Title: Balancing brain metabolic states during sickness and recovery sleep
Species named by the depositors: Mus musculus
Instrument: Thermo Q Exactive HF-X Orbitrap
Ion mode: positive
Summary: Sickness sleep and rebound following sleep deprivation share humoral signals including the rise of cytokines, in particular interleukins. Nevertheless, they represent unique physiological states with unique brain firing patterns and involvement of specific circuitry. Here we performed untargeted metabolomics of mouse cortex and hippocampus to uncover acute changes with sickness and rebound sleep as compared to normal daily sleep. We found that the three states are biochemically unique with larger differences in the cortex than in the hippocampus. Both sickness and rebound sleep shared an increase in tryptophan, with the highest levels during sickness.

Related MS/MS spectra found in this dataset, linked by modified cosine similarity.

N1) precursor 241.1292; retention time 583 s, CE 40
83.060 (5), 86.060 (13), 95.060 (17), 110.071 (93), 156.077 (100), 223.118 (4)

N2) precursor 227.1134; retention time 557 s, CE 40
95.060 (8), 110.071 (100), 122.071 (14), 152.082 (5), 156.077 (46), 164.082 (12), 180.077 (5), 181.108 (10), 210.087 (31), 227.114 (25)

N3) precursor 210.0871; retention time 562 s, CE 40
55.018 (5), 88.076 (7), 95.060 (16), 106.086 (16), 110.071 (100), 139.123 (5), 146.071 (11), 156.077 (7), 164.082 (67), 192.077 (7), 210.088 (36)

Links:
N1 vs N2: delta m/z 14.016, +CH2
N2 vs N3: delta m/z 17.026, +H3N

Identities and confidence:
N1: C10H16N4O3, seen as [M+H]+; assigned to Homocarnosine, NCCCC(=O)NC(Cc1cnc[nH]1)C(=O)O.
N2: C9H14N4O3, seen as [M+H]+. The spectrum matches Carnosine, n1c[nH]c(CC(NC(=O)CCN)C(=O)O)c1 (MSI level 2).
N3: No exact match. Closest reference: N-Acetylhistidine, CC(=O)NC(Cc1cnc[nH]1)C(=O)O ([M+H]+ 198.0873), shifted by +12.0000 (+C). That gives C9H11N3O3 ([M+H]+). The scaffold is a hypothesis.
